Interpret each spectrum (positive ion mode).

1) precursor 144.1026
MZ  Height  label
84.0809  0.04  C5H10N+ (loss of C2H4O2)
86.0603  0.12  C4H8NO+ (loss of C3H6O)
87.0446  0.10  C4H7O2+ (loss of C3H7N)
102.0554  0.07  C4H8NO2+ (loss of C3H6)
142.1245  0.03
144.1024  1.00  precursor
Assignment: The ion is C7H14NO2+. (p = 0.99). Retention 16 s.

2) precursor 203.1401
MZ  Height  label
86.0602  0.04
98.0606  0.05  C5H8NO+ (loss of C4H11NO2)
140.1074  1.00  C8H14NO+ (loss of CH5NO2)
141.1091  0.05
145.0776  0.14
146.0856  0.05
148.1037  0.03
159.0923  0.03
160.1101  0.04
174.0929  0.06
186.1127  0.14  C9H16NO3+ (loss of NH3)
Assignment: The ion is C9H19N2O3+. (p = 0.97). Retention 31 s.

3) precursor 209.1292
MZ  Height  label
109.0764  0.03  C6H9N2+ (loss of C5H8O2)
121.0784  0.03
122.0843  0.02  C7H10N2+•
123.0928  0.05  C7H11N2+ (loss of C4H6O2)
133.0787  0.03
135.0914  0.07
136.0991  0.03
146.0625  0.03
147.0927  0.07  C9H11N2+ (loss of C2H6O2)
148.1016  0.07
149.1083  0.24  C9H13N2+ (loss of C2H4O2)
150.1159  0.13  C9H14N2+•
151.1223  0.02
163.1233  0.15  C10H15N2+ (loss of CH2O2)
164.1300  0.09
167.0821  0.03  C8H11N2O2+ (loss of C3H6)
168.0905  0.02
209.1292  1.00  precursor
Assignment: The ion is C11H17N2O2+. (p = 1.00). Retention 33 s.

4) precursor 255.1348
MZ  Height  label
133.0770  0.35  C8H9N2+ (loss of C4H10O4)
135.0927  0.70  C8H11N2+ (loss of C4H8O4)
145.0766  0.27  C9H9N2+ (loss of C3H10O4)
146.0851  0.26  C9H10N2+•
147.0924  1.00  C9H11N2+ (loss of C3H8O4)
148.0989  0.24
159.0918  0.53  C10H11N2+ (loss of C2H8O4)
161.1079  0.30  C10H13N2+ (loss of C2H6O4)
175.0875  0.44  C10H11N2O+ (loss of C2H8O3)
177.1034  0.70  C10H13N2O+ (loss of C2H6O3)
189.1029  0.34  C11H13N2O+ (loss of CH6O3)
191.1192  0.27  C11H15N2O+ (loss of CH2O2 + H2O)
193.0973  0.33  C10H13N2O2+ (loss of C2H6O2)
195.1144  0.25  C10H15N2O2+ (loss of C2H4O2)
207.1142  0.39  C11H15N2O2+ (loss of CH4O2)
237.1231  0.45
253.1194  0.47
255.1348  0.42  precursor
Assignment: Likely formula C12H18N2O4 ([M+H]+, ion C12H19N2O4+). (p = 0.89). Retention 44 s.

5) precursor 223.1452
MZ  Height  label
94.0660  0.03  C6H8N+ (loss of C6H11NO2)
119.0740  0.04  C8H9N+•
121.0763  0.03  C7H9N2+ (loss of C5H10O2)
122.0858  0.03
135.0921  0.08  C8H11N2+ (loss of C4H8O2)
136.0978  0.03
137.1074  0.09  C8H13N2+ (loss of C4H6O2)
149.1089  0.19  C9H13N2+ (loss of C3H6O2)
150.1156  0.26  C9H14N2+•
151.0389  0.05
151.1241  0.17  C9H15N2+ (loss of C3H4O2)
161.1065  0.05
163.1244  0.04  C10H15N2+ (loss of C2H4O2)
176.1080  0.05  C11H14NO+ (loss of CH5NO)
177.1390  0.06  C11H17N2+ (loss of CH2O2)
180.0642  0.03
221.1293  0.06
223.1451  1.00  precursor
Assignment: The ion is C12H19N2O2+. (p = 0.99). Retention 46 s.

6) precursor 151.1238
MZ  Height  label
95.0601  0.02  C5H7N2+ (loss of C4H8)
96.0817  0.01  C6H10N+ (loss of C3H5N)
97.0749  0.02
108.0808  0.02  C7H10N+ (loss of C2H5N)
109.0771  0.22  C6H9N2+ (loss of C3H6)
110.0838  0.13
111.0875  0.01
121.0783  0.02
122.0839  0.01
123.0928  0.07  C7H11N2+ (loss of C2H4)
134.0958  0.01
135.0909  0.03
136.1016  0.05
151.1241  1.00  precursor
Assignment: The ion is C9H15N2+. (p = 0.99). Retention 49 s.

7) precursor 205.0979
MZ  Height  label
91.0551  0.07  C7H7+ (loss of C4H6N2O2)
115.0553  0.18  C9H7+ (loss of C2H6N2O2)
117.0588  0.13  C8H7N+•
118.0659  0.95  C8H8N+ (piece *c1c[nH]c2ccccc12)
119.0685  0.06
130.0659  0.22  C9H8N+ indolylmethyl (quinolinium)
132.0818  0.30  C9H10N+ (piece *Cc1c[nH]c2ccccc12)
142.0664  0.24  C10H8N+ (loss of CH5NO2)
143.0732  0.55  C10H9N+•
144.0812  0.49  C10H10N+ (loss of CH3NO2)
145.0826  0.04
146.0609  1.00  C9H8NO+ (loss of C2H5NO)
147.0614  0.06
155.0613  0.07
159.0923  0.18  C10H11N2+ tryptophan immonium
170.0612  0.18  C11H8NO+ (loss of H2O + NH3)
188.0716  0.16  C11H10NO2+ (loss of NH3)
Assignment: Neutral formula C11H12N2O2 ([M+H]+); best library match Tryptophan, SMILES NC(Cc1c[nH]c2ccccc12)C(=O)O. Class: Organoheterocyclic compounds > Indoles and derivatives. Retention 51 s.

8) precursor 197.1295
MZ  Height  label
94.0658  0.05  C6H8N+ (loss of C4H9NO2)
122.0842  0.08
123.0920  0.03
135.0922  0.23  C8H11N2+ (loss of C2H6O2)
136.1002  0.33  C8H12N2+•
137.1080  1.00  C8H13N2+ (loss of C2H4O2)
138.1106  0.06
149.1083  0.23  C9H13N2+ (loss of CH4O2)
150.1145  0.05
161.1091  0.07  C10H13N2+ (loss of 2 H2O)
179.1183  0.15  C10H15N2O+ (loss of H2O)
197.1290  0.09  precursor
Assignment: The ion is C10H17N2O2+. (p = 1.00). Retention 54 s.

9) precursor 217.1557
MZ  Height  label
86.0609  0.21  C4H8NO+ (loss of C6H13NO2)
86.0974  0.13  C5H12N+ (loss of C5H9NO3)
98.0611  0.09  C5H8NO+ (loss of C5H13NO2)
112.0790  0.07
145.0727  0.03
154.1235  1.00  C9H16NO+ (loss of CH5NO2)
155.1261  0.08
200.1285  0.31  C10H18NO3+ (loss of NH3)
201.1313  0.04
Assignment: Likely formula C10H20N2O3 ([M+H]+, ion C10H21N2O3+). Class: Carboxylic acids and derivatives. (p = 0.95). Retention 56 s.
Structure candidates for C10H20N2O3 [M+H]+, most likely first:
33% 2-(4-aminobutanoylamino)-4-methylpentanoic acid, CC(C)CC(NC(=O)CCCN)C(=O)O
3% 2-(4-aminobutanoylamino)-3-methylpentanoic acid, CCC(C)C(NC(=O)CCCN)C(=O)O (in silico)
64% not listed

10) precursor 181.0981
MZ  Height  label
80.0496  0.06  C5H6N+ (loss of C4H7NO2)
94.0671  0.06
109.0716  0.05
113.9644  0.03
118.0587  0.05
119.0504  0.03
121.0763  1.00  C7H9N2+ (loss of C2H4O2)
122.0818  0.06
133.0766  0.23  C8H9N2+ (loss of CH4O2)
134.0805  0.04
135.0923  0.24  C8H11N2+ (loss of CH2O2)
136.0782  0.04
136.0981  0.05
145.0765  0.18  C9H9N2+ (loss of 2 H2O)
163.0870  0.09  C9H11N2O+ (loss of H2O)
181.0987  0.09  precursor
Assignment: The ion is C9H13N2O2+. (p = 1.00). Retention 70 s.

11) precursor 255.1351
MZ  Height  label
135.0918  0.41  C8H11N2+ (loss of C4H8O4)
136.1003  0.18  C8H12N2+•
147.0922  0.16  C9H11N2+ (loss of C3H8O4)
148.0990  0.09
149.1076  0.36  C9H13N2+ (loss of C3H6O4)
159.0923  0.06  C10H11N2+ (loss of C2H8O4)
161.1095  0.15
162.1138  0.05
163.1246  0.07  C10H15N2+ (loss of C2H4O4)
177.1032  0.39  C10H13N2O+ (loss of C2H6O3)
189.1021  0.06
191.1184  0.12  C11H15N2O+ (loss of CH2O2 + H2O)
195.1139  1.00  C10H15N2O2+ (loss of C2H4O2)
196.1183  0.08
207.1121  0.05
219.1143  0.12  C12H15N2O2+ (loss of 2 H2O)
237.1240  0.20  C12H17N2O3+ (loss of H2O)
255.1341  0.35  precursor
Assignment: Likely formula C12H18N2O4 ([M+H]+, ion C12H19N2O4+). (p = 0.92). Retention 85 s.

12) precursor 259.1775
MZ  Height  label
69.0726  0.05
86.0617  0.16  C4H8NO+ (loss of C7H15N3O2)
112.0760  0.05  C6H10NO+ (loss of C5H13N3O2)
128.0823  0.15  C5H10N3O+ (loss of C6H13NO2)
146.0935  0.11  C5H12N3O2+ (loss of C6H11NO)
154.1243  1.00  C9H16NO+ (loss of C2H7N3O2)
155.1287  0.05
170.0595  0.08
188.0719  0.06
200.1292  0.51  C10H18NO3+ (loss of CH5N3)
201.1330  0.04
Assignment: Likely formula C11H22N4O3 ([M+H]+, ion C11H23N4O3+). Class: Carboxylic acids and derivatives. (p = 0.93). Retention 104 s.
Structure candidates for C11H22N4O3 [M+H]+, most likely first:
20% CC(C)CC(NC(=O)CCCN=C(N)N)C(=O)O (in silico)
80% not listed

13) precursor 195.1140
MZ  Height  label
132.0694  0.03
134.0833  0.04
135.0923  1.00  C8H11N2+ (loss of C2H4O2)
136.0976  0.09
147.0927  0.23  C9H11N2+ (loss of CH4O2)
148.0979  0.04
149.1079  0.24  C9H13N2+ (loss of CH2O2)
159.0933  0.07  C10H11N2+ (loss of 2 H2O)
177.1046  0.08  C10H13N2O+ (loss of H2O)
195.1131  0.12  precursor
Assignment: The ion is C10H15N2O2+. (p = 0.99). Retention 137 s.

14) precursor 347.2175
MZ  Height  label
86.0975  0.39  C5H12N+
87.1032  0.04
128.1077  1.00  C7H14NO+
129.1123  0.12
132.1026  0.51  C6H14NO2+
156.1021  0.20  C8H14NO2+ (loss of C8H17NO4)
157.1092  0.04
174.1144  0.55  C8H16NO3+ (loss of C8H15NO3)
210.0781  0.03
211.0861  0.04
283.1111  0.03
293.0899  0.03
301.1176  0.04
329.1122  0.03
Assignment: The ion is C16H31N2O6+. Class: Carboxylic acids and derivatives. (p = 1.00). Retention 166 s.

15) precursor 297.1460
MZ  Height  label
118.0654  0.05  C8H8N+ (loss of C6H13NO5)
135.0925  0.10  C8H11N2+ (loss of C6H10O5)
147.0938  0.09
149.1081  0.05  C9H13N2+ (loss of C5H8O5)
159.0928  0.33  C10H11N2+ (loss of C4H10O5)
160.0990  0.09
161.1079  0.05  C10H13N2+ (loss of C4H8O5)
177.1028  0.49  C10H13N2O+ (loss of C4H8O4)
178.1082  0.07
189.1048  0.06
191.1196  0.06  C11H15N2O+ (loss of C3H6O4)
207.1155  0.05  C11H15N2O2+ (loss of C3H6O3)
219.1132  0.44  C12H15N2O2+ (loss of C2H6O3)
220.1147  0.05
237.1245  1.00  C12H17N2O3+ (loss of C2H4O2)
238.1266  0.11
255.1342  0.06  C12H19N2O4+ (loss of C2H2O)
297.1461  0.08  precursor
Assignment: Likely formula C14H20N2O5 ([M+H]+, ion C14H21N2O5+). (p = 0.94). Retention 186 s.

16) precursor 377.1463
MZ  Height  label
172.0878  0.12  C10H10N3+
198.0663  0.06  C11H8N3O+ (loss of C6H13NO5)
200.0831  0.05  C11H10N3O+ (loss of C6H11NO5)
216.0768  0.09
225.1987  0.12
243.0882  1.00
244.0916  0.13
305.1649  0.05
359.1358  0.05  C17H19N4O5+ (loss of H2O)
377.1469  0.34  precursor
Assignment: Level 3: C17H20N4O6 | [M+H]+ | Riboflavin or isomer | Cc1cc2nc3c(=O)[nH]c(=O)nc-3n(CC(O)C(O)C(O)CO)c2cc1C. Compound class: Organoheterocyclic compounds / Pteridines and derivatives. Retention 196 s.

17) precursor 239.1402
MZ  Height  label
122.0853  0.04
135.0927  0.20  C8H11N2+ (loss of C4H8O3)
136.1006  0.44  C8H12N2+•
137.1076  0.52  C8H13N2+ (loss of C4H6O3)
138.1111  0.05
146.0846  0.10
149.1082  0.06  C9H13N2+ (loss of C3H6O3)
161.1079  1.00  C10H13N2+ (loss of C2H6O3)
162.1094  0.07
179.1190  0.77  C10H15N2O+ (loss of C2H4O2)
180.1233  0.09
197.1274  0.04
239.1384  0.05  precursor
Assignment: Likely formula C12H18N2O3 ([M+H]+, ion C12H19N2O3+). Class: Diazines. (p = 0.91). Retention 200 s.
Structure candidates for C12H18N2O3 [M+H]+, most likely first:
13% CC(=O)OCC(O)Cc1nc(C)c(C)nc1C (in silico)
87% not listed

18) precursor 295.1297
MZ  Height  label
145.0768  0.33  C9H9N2+ (loss of C5H10O5)
146.0840  0.28  C9H10N2+•
147.0918  0.69  C9H11N2+ (loss of C5H8O5)
157.0766  0.32  C10H9N2+ (loss of C4H10O5)
159.0924  0.72  C10H11N2+ (loss of C4H8O5)
160.0982  0.19
171.0933  0.23  C11H11N2+ (loss of C3H8O5)
175.0877  0.67  C10H11N2O+ (loss of C4H8O4)
177.1021  0.19
187.0871  0.32  C11H11N2O+ (loss of C3H8O4)
189.1029  0.46  C11H13N2O+ (loss of C3H6O4)
193.0983  0.52  C10H13N2O2+ (loss of C4H6O3)
199.0872  0.29  C12H11N2O+ (loss of C2H8O4)
205.0975  0.39  C11H13N2O2+ (loss of C3H6O3)
217.0982  0.39  C12H13N2O2+ (loss of C2H6O3)
235.1087  0.64  C12H15N2O3+ (loss of C2H4O2)
253.1195  1.00  C12H17N2O4+ (loss of C2H2O)
295.1293  0.31  precursor
Assignment: Likely formula C14H18N2O5 ([M+H]+, ion C14H19N2O5+). (p = 0.96). Retention 201 s.

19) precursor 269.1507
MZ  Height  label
120.0814  0.44  C8H10N+ (loss of C5H11NO4)
121.0774  0.15  C7H9N2+ (loss of C6H12O4)
135.0928  0.08  C8H11N2+ (loss of C5H10O4)
147.0918  0.18  C9H11N2+ (loss of C4H10O4)
148.0988  0.20  C6H14NO3+ (loss of C7H7NO)
149.1080  1.00  C9H13N2+ (loss of C4H8O4)
150.1115  0.09
161.1089  0.25  C10H13N2+ (loss of C3H8O4)
162.1170  0.10
163.1232  0.33  C10H15N2+ (loss of C3H6O4)
166.0865  0.08  C9H12NO2+ (loss of C4H9NO2)
173.1080  0.06  C11H13N2+ (loss of C2H8O4)
191.1193  0.34  C11H15N2O+ (loss of C2H6O3)
209.1293  0.36  C11H17N2O2+ (loss of C2H4O2)
221.0919  0.04
249.1219  0.04
251.1394  0.10  C13H19N2O3+ (loss of H2O)
267.1399  0.04
Assignment: Likely formula C13H20N2O4 ([M+H]+, ion C13H21N2O4+). (p = 0.78). Retention 202 s.

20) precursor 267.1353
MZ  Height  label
120.0809  0.17  C8H10N+ (loss of C5H9NO4)
132.0709  0.04
145.0773  0.04  C9H9N2+ (loss of C4H10O4)
146.0853  0.03
147.0922  1.00  C9H11N2+ (loss of C4H8O4)
148.0964  0.11
159.0929  0.10  C10H11N2+ (loss of C3H8O4)
161.1078  0.16  C10H13N2+ (loss of C3H6O4)
171.0930  0.07  C11H11N2+ (loss of C2H8O4)
177.1020  0.03
189.1020  0.09
207.1131  0.55  C11H15N2O2+ (loss of C2H4O2)
208.1172  0.05
225.1260  0.06  C11H17N2O3+ (loss of C2H2O)
Assignment: Likely formula C13H18N2O4 ([M+H]+, ion C13H19N2O4+). (p = 0.78). Retention 207 s.

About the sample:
Source given for the study: food metagenome
Acquired on: maXis
Preparation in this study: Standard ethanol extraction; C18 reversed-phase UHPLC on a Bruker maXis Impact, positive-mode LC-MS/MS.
Sample metadata: material: Truffle & Salt; extract: ethanol; method: C18 RP-UHPLC, positive mode, maXis Impact
Study: GFOP - Food - Plate10 complex condiments
Tags: Global FoodOmics, GFOP, food, complex, condiment, metabolome
